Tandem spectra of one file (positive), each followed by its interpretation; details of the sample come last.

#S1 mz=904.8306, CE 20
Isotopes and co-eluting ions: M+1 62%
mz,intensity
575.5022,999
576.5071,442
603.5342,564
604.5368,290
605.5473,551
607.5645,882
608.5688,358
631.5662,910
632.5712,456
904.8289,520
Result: triacylglycerol; TG 54:2; C57H106O6; [M+NH4]+. Only the total of carbons and double bonds is known. It comes off at 587 s.

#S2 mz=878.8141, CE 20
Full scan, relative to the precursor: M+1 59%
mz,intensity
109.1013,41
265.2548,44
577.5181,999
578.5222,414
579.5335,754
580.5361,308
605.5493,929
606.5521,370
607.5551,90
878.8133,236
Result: triacylglycerol; TG 52:1; C55H104O6; [M+NH4]+. It comes off at 579 s.

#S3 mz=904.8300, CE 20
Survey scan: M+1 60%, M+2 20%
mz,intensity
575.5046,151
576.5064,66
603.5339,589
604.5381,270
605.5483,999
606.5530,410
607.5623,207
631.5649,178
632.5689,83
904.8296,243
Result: triacylglycerol; TG 54:2; C57H106O6; [M+NH4]+. It comes off at 584 s.

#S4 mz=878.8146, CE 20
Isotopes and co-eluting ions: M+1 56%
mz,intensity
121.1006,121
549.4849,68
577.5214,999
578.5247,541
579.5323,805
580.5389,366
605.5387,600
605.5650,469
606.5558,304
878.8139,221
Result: Composition C55H108NO6+; not identified further. Estimated probability 1.00. It comes off at 584 s.

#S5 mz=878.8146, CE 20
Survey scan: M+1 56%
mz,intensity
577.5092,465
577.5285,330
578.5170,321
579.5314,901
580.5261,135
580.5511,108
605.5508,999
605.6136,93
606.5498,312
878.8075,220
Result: Composition C55H108NO6+; not identified further. Estimated probability 0.99. It comes off at 585 s.

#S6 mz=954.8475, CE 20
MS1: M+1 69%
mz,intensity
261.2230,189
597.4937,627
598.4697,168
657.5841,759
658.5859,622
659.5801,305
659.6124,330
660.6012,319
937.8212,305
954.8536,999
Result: Composition C61H112NO6+; not identified further. Estimated probability 0.98. It comes off at 581 s.

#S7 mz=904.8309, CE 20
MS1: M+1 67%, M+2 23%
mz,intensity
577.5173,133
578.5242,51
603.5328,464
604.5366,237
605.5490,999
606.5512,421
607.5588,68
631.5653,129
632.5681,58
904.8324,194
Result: triacylglycerol; TG 54:2; C57H106O6; [M+NH4]+. It comes off at 580 s.

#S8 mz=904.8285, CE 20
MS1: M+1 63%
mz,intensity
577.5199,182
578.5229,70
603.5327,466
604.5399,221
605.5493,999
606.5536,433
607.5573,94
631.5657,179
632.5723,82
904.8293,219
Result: triacylglycerol; TG 54:2; C57H106O6; [M+NH4]+. It comes off at 579 s.

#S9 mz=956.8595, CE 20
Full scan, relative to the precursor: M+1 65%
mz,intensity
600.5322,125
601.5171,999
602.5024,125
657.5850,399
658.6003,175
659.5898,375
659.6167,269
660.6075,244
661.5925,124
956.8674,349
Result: Likely formula C61H110O6 ([M+NH4]+, ion C61H114NO6+). Estimated probability 0.97. It comes off at 593 s.

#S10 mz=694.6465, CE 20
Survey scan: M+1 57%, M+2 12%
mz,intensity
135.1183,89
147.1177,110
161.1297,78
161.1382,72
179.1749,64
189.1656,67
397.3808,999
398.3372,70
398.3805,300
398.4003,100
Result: Composition C47H84NO2+; not identified further. Estimated probability 0.99. It comes off at 586 s.

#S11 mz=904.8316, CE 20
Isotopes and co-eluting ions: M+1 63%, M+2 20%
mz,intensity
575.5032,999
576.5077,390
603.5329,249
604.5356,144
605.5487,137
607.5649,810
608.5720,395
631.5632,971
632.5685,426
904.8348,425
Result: [M+NH4]+ of TG 54:2, C57H106O6 (rule-based lipid annotation). It comes off at 590 s.

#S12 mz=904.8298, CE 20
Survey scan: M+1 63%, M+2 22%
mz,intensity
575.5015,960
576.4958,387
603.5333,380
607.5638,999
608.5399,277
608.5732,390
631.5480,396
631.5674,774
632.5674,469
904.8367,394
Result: Composition C57H110NO6+; not identified further. Likely class: Glycerolipids. Estimated probability 1.00. It comes off at 593 s.

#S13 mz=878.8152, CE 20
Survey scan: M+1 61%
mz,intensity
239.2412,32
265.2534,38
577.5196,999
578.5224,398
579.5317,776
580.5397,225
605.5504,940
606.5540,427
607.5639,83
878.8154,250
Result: triacylglycerol; TG 52:1; C55H104O6; [M+NH4]+. It comes off at 582 s.

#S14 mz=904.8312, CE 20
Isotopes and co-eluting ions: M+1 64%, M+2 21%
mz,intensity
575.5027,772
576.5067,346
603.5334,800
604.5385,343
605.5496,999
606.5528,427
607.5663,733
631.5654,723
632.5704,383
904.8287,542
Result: triacylglycerol; TG 54:2; C57H106O6; [M+NH4]+. It comes off at 586 s.

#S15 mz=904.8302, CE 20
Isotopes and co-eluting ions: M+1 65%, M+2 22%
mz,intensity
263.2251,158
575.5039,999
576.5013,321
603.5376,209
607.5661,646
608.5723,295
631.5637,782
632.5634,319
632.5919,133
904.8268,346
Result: Composition C57H110NO6+; not identified further. Estimated probability 1.00. It comes off at 592 s.

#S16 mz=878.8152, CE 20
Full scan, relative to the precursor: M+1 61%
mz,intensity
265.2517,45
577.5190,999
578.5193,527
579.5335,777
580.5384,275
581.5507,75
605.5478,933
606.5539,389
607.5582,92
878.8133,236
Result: [M+NH4]+ of TG 52:1, C55H104O6 (rule-based lipid annotation). It comes off at 582 s.

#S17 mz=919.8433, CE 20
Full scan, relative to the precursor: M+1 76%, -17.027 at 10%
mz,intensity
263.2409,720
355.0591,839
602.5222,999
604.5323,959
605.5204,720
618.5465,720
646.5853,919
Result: Composition C57H111N2O6+; not identified further. Another ion of the same compound would help confirm this. Estimated probability 0.97. It comes off at 581 s.

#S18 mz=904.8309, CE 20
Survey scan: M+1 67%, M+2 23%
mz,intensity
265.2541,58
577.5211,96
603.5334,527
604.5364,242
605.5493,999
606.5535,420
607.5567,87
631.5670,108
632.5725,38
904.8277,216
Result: Lipid: TG 54:2 (C57H106O6, [M+NH4]+). It comes off at 580 s.

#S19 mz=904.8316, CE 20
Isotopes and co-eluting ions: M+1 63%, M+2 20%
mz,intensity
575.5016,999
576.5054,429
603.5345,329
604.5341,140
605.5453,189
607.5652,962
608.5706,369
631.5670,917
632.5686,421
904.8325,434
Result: [M+NH4]+ of TG 54:2, C57H106O6 (rule-based lipid annotation). It comes off at 589 s.

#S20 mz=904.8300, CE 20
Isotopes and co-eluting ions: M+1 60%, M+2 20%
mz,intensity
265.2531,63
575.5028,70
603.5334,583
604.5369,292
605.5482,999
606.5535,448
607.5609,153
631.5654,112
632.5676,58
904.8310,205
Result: Lipid: TG 54:2 (C57H106O6, [M+NH4]+). It comes off at 583 s.

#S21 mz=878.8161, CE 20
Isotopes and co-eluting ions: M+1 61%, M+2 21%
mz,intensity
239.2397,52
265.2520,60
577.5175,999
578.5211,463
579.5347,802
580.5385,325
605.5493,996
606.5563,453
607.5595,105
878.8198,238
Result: Level 3: TG 52:1 | C55H104O6 | [M+NH4]+. It comes off at 580 s.

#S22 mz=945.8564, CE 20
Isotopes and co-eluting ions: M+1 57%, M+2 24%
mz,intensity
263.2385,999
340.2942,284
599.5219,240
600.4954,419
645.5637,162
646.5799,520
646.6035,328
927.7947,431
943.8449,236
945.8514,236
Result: Composition C59H113N2O6+; not identified further. Another ion of the same compound would help confirm this. Estimated probability 0.98. It comes off at 584 s.

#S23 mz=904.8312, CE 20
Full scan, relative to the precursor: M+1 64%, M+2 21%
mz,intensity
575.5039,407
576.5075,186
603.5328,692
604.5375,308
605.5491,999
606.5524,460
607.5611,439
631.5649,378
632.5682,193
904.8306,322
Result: Lipid: TG 54:2 (C57H106O6, [M+NH4]+). It comes off at 585 s.

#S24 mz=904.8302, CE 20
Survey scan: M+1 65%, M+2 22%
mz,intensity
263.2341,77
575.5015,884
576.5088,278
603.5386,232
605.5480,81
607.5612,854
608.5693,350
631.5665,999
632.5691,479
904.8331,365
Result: triacylglycerol; TG 54:2; C57H106O6; [M+NH4]+. It comes off at 591 s.

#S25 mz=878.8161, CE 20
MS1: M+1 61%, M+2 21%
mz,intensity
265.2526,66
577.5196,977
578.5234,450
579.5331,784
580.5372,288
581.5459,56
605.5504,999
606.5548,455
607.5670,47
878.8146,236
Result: [M+NH4]+ of TG 52:1, C55H104O6 (rule-based lipid annotation). Sum composition; the individual chains are not resolved. It comes off at 579 s.

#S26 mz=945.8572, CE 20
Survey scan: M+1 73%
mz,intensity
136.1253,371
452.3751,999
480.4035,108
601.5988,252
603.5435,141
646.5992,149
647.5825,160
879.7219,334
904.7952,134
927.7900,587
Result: Composition C59H113N2O6+; not identified further. Another ion of the same compound would help confirm this. Estimated probability 0.98. It comes off at 582 s.

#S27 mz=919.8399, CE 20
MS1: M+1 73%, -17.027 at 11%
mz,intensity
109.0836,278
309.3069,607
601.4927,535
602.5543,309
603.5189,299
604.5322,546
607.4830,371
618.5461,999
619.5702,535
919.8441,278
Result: Composition C57H111N2O6+; not identified further. Another ion of the same compound would help confirm this. Estimated probability 0.98. It comes off at 579 s.

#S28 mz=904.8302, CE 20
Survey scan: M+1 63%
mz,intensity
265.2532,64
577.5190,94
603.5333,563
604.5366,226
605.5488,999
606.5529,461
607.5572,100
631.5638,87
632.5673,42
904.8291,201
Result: Lipid: TG 54:2 (C57H106O6, [M+NH4]+). It comes off at 581 s.

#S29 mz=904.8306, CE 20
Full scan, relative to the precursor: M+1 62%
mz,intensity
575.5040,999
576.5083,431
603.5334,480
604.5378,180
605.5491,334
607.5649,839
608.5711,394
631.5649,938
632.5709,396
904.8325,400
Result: Lipid: TG 54:2 (C57H106O6, [M+NH4]+). It comes off at 588 s.

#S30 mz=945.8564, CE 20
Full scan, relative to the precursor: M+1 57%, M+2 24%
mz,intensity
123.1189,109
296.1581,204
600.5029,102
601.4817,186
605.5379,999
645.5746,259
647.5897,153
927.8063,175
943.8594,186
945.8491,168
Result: Composition C59H113N2O6+; not identified further. Another ion of the same compound would help confirm this. Estimated probability 0.98. It comes off at 585 s.

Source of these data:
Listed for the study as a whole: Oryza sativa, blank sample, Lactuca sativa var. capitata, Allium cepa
Acquired on: Waters Xevo G2 Q-Tof
Sample: cultivar: Tachisuzuka; organism: Oryza sativa; tissue: caryopsis
Study: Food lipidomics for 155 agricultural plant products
